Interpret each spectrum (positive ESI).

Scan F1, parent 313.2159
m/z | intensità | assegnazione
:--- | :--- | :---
91.0547 | 100 | C7H7+
313.2162 | 66 | C21H29O2+ precursor
149.0234 | 37 | 
239.1430 | 33 | C17H19O+ (C4H10O lost)
95.0860 | 30 | C7H11+
143.0855 | 26 | C11H11+ (C10H18O2 lost)
81.0705 | 25 | C6H9+
157.1011 | 25 | C12H13+ (C9H16O2 lost)
129.0700 | 25 | C10H9+ (C11H20O2 lost)
281.1902 | 24 | C20H25O+ (CH4O lost)
171.1168 | 23 | C13H15+ (C8H14O2 lost)
263.1783 | 21 | 
239.1795 | 18 | C18H23+ (C3H6O2 lost)
197.1323 | 17 | C15H17+ (C6H12O2 lost)
119.0857 | 17 | C9H11+ (C12H18O2 lost)
85.1017 | 17 | C6H13+
185.1324 | 16 | C14H17+ (C7H12O2 lost)
183.1168 | 16 | C14H15+ (C7H14O2 lost)
109.1015 | 15 | C8H13+
145.1011 | 15 | C11H13+ (C10H16O2 lost)
83.0860 | 15 | C6H11+
117.0701 | 15 | C9H9+ (C12H20O2 lost)
Result: Ion formula C21H29O2+; adduct and structure open. Retention 10.6 min.

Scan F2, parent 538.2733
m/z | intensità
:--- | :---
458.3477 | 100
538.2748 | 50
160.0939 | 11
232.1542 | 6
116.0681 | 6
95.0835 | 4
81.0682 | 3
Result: Unknown. Retention 10.6 min.

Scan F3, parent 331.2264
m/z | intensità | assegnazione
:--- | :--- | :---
331.2270 | 100 | C21H31O3+ precursor
143.0855 | 76 | C11H11+ (C10H20O3 lost)
95.0860 | 72 | C7H11+
123.1170 | 69 | C9H15+
81.0705 | 63 | C6H9+
299.2003 | 56 | 
133.1012 | 51 | C10H13+ (C11H18O3 lost)
131.0856 | 47 | C10H11+
119.0857 | 42 | C9H11+
107.0858 | 42 | C8H11+
209.1324 | 41 | 
281.1896 | 40 | 
109.1016 | 40 | C8H13+
313.2163 | 38 | C21H29O2+ (H2O lost)
145.1011 | 38 | C11H13+ (C10H18O3 lost)
197.1325 | 38 | C15H17+ (C6H14O3 lost)
121.1013 | 36 | C9H13+
159.1167 | 36 | C12H15+ (C9H16O3 lost)
117.0702 | 34 | C9H9+
157.1011 | 34 | C12H13+ (C9H18O3 lost)
105.0702 | 34 | C8H9+
259.1685 | 33 | 
Result: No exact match. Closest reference: Iloprost, CC#CCC(C)C(O)C=CC1C(O)CC2CC(=CCCCC(=O)O)CC21 ([M+H-H2O]+ 343.2268), shifted by -12.0000 (-C). (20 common, 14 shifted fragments) That gives C21H31O3+. The link is tentative. Retention 10.6 min.

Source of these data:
Source given for the study: environmental samples
MS platform: Q Exactive
Study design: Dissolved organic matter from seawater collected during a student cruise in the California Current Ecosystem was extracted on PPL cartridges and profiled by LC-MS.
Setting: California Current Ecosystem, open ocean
Material: seawater dissolved organic matter
Extract: solid-phase extraction, PPL cartridge
Title: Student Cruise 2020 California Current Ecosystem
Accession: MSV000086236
